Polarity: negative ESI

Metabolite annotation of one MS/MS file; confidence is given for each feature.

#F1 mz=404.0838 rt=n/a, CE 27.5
over 30% at m/z 61.988 / 115.004 [C4H3O4-] / 175.025 [C6H7O6-].
10 to 30% at m/z 59.014 [C2H3O2-] / 71.014 [C3H3O2-] / 87.009 [C3H3O3-] / 179.035 [C9H7O4-] / 281.067 [C13H13O7-] / 341.088.
up to 10% at m/z 128.036 [C5H6NO3-] / 135.045 [C8H7O2-] / 143.046 / 161.025 [C9H5O3-] / 177.056 [C10H9O3-] / 221.046 [C11H9O5-] / 251.056 [C12H11O6-] / 272.088 / 306.076.
Call: The ion is best explained as C15H18NO12-.

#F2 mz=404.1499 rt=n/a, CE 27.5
over 30% at m/z 128.036 [C5H6NO3-] / 143.046 [C5H7N2O3-] / 272.089 [C10H14N3O6-] / 306.077 [C10H16N3O6S-].
10 to 30% at m/z 58.030 [C2H4NO-] / 74.025 [C2H4NO2-] / 99.057 [C4H7N2O-] / 160.008 [C5H6NO3S-] / 177.034 / 179.046 [C8H7N2O3-] / 210.089 [C9H12N3O3-] / 254.078 [C10H12N3O5-] / 288.066 [C10H14N3O5S-].
up to 10% at m/z 86.025 [C3H4NO2-] / 87.056 [C3H7N2O-] / 141.067 [C6H9N2O2-] / 146.046 [C5H8NO4-] / 153.067 [C7H9N2O2-].
Call: C16H26N3O7S-; most likely C16H27N3O7S as [M-H]-. No structure assigned. Likely class: Carboxylic acids and derivatives.
Chance of each structure for C16H27N3O7S [M-H]-: 0.20 CCCC(CC=O)SCC(NC(=O)CCC(N)C(=O)O)C(=O)NCC(=O)O | 0.80 not listed

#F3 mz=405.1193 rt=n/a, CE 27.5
over 30% at m/z 69.035 / 79.019 [C5H3O-] / 97.030 / 107.014 / 125.025 / 151.004 / 242.059 [C14H10O4-•] / 243.066 [C14H11O4-].
10 to 30% at m/z 153.020 [C7H5O4-] / 177.019 [C9H5O4-] / 297.061 / 405.119 [C20H21O9- (precursor)].
up to 10% at m/z 61.988 / 108.022 / 109.030 / 136.017 / 161.025 / 163.040 [C9H7O3-].
Call: C20H22O9, [M-H]-: trichocarpin or an isomer (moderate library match). OCC1OC(Oc2ccc(O)cc2C(=O)OCc2ccccc2)C(O)C(O)C1O

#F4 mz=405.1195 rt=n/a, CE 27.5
over 30% at m/z 150.032 [C8H6O3-•] / 165.056 [C9H9O3-] / 195.066 [C10H11O4-].
10 to 30% at m/z 180.043 [C9H8O4-•] / 209.046 [C10H9O5-].
up to 10% at m/z 121.030 [C7H5O2-] / 122.038 / 123.045 [C7H7O2-] / 136.017 / 149.025 [C8H5O3-] / 151.038 / 166.059 / 179.071 / 196.070 / 283.061 / 313.107 / 343.117 / 405.118 [C20H21O9- (precursor)].
Call: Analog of 3-methoxy-4-[2-methoxy-4-(1,2,3-trihydroxypropyl)phenoxy]benzoic acid (COc1cc(C(=O)O)ccc1Oc1ccc(C(O)C(O)CO)cc1OC); mass difference +42.0106, +C2H2O. 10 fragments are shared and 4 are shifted. That gives C20H22O9 ([M-H]-). The scaffold is a hypothesis.

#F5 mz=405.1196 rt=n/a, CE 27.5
over 30% at m/z 112.988 [C4HO4-] / 119.050 [C8H7O-] / 163.040 [C9H7O3-] / 203.035 [C11H7O4-] / 277.036 [C13H9O7-].
10 to 30% at m/z 72.993 [C2HO3-] / 127.077 [C7H11O2-] / 135.046 [C8H7O2-] / 145.030 [C9H5O2-] / 147.045 [C9H7O2-] / 179.035 [C9H7O4-].
up to 10% at m/z 59.014 [C2H3O2-] / 87.009 [C3H3O3-] / 161.061 [C10H9O2-] / 169.086 [C9H13O3-] / 175.041 [C10H7O3-] / 215.035 [C12H7O4-] / 259.024 [C13H7O6-].
Call: C20H21O9-; most likely C20H22O9 as [M-H]-. No structure assigned.

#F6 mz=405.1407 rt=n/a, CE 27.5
over 30% at m/z 59.014 [C2H3O2-] / 71.014 [C3H3O2-] / 89.025 [C3H5O3-] / 177.019 [C9H5O4-] / 192.043 [C10H8O4-•] / 285.014.
10 to 30% at m/z 61.988 / 101.025 [C4H5O3-] / 113.025 [C5H5O3-] / 119.035 [C4H7O4-] / 141.004 [C2H5O7-] / 149.024 [C8H5O3-] / 183.066 [C9H11O4-] / 225.077 [C11H13O5-].
up to 10% at m/z 121.030 [C7H5O2-] / 224.992 / 285.083 [C9H17O10-] / 345.105.
Call: The ion is C17H25O11-.

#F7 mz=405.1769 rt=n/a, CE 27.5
over 30% at m/z 57.035 [C3H5O-] / 59.014 [C2H3O2-] / 99.045 [C5H7O2-].
10 to 30% at m/z 89.025 [C3H5O3-] / 101.025 [C4H5O3-] / 125.025 [C6H5O3-].
up to 10% at m/z 58.038 / 60.017 / 71.014 [C3H3O2-] / 73.030 / 81.035 / 85.030 / 113.025 [C5H5O3-] / 119.035 [C4H7O4-] / 143.035 / 161.046 / 179.056 [C6H11O6-] / 261.135.
Call: The ion is C18H29O10-.

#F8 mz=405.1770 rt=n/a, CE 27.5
over 30% at m/z 57.035 [C3H5O-] / 59.014 [C2H3O2-] / 99.045 [C5H7O2-].
10 to 30% at m/z 101.025 [C4H5O3-] / 125.025 [C6H5O3-] / 135.045 [C8H7O2-].
up to 10% at m/z 71.014 [C3H3O2-] / 72.993 / 73.030 [C3H5O2-] / 81.035 / 83.014 / 85.030 [C4H5O2-] / 113.024 / 133.030 / 161.025 [C9H5O3-] / 161.046 / 179.035 / 261.135 [C12H21O6-].
Call: The ion is C18H29O10-. Likely class: Saccharolipids.

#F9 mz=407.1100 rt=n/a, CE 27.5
over 30% at m/z 59.014 [C2H3O2-] / 125.025 [C6H5O3-] / 259.073 [C13H11N2O4-] / 287.104 [C15H15N2O4-] / 313.083 [C16H13N2O5-] / 331.094 [C16H15N2O6-] / 407.110 [C18H19N2O9- (precursor)].
10 to 30% at m/z 71.014 [C3H3O2-] / 73.030 [C3H5O2-] / 161.025 [C9H5O3-] / 231.078 [C12H11N2O3-] / 243.042 [C12H7N2O4-] / 244.049 [C12H8N2O4-•] / 244.099 [C14H14NO3-] / 257.057 [C13H9N2O4-] / 271.073 [C14H11N2O4-] / 291.099 [C14H15N2O5-] / 375.083 [C17H15N2O8-].
Call: C18H19N2O9-; most likely C18H20N2O9 as [M-H]-. No structure assigned.

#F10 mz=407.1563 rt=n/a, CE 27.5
over 30% at m/z 59.014 [C2H3O2-] / 167.071 [C9H11O3-].
10 to 30% at m/z 119.050 / 127.040 [C6H7O3-] / 185.022 / 193.051.
up to 10% at m/z 69.072 / 69.077 / 71.014 [C3H3O2-] / 87.009 / 89.025 [C3H5O3-] / 101.024 [C4H5O3-] / 121.066 [C8H9O-] / 134.038 / 149.061 [C9H9O2-] / 161.046 [C6H9O5-] / 179.055 [C6H11O6-] / 347.135 [C15H23O9-].
Call: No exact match. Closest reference: Ajugol, CC1(O)CC(O)C2C=COC(OC3OC(CO)C(O)C(O)C3O)C21 ([M+HCOO]- 393.1402), shifted by +14.0157 (+CH2). 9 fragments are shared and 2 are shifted. Likely C16H26O9, observed as [M+HCOO]-. Reads as one more CH2 (methylated form or homolog). Treat the relationship as a lead only.

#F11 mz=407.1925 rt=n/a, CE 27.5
over 30% at m/z 59.014 [C2H3O2-].
up to 10% at m/z 60.017 / 71.014 / 161.023 / 180.043 / 195.065 / 225.077 / 305.162 / 313.084.
Call: The ion is C18H31O10-.

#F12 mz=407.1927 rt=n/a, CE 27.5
over 30% at m/z 57.035 [C3H5O-] / 59.014 [C2H3O2-] / 99.045 [C5H7O2-].
10 to 30% at m/z 101.025 [C4H5O3-] / 125.025 [C6H5O3-] / 263.150 [C12H23O6-].
up to 10% at m/z 58.038 / 71.014 [C3H3O2-] / 72.993 / 73.030 / 83.014 / 85.030 [C4H5O2-] / 99.009 / 113.025 / 135.046 / 143.035 / 161.024 / 161.045.
Call: The ion is C18H31O10-.
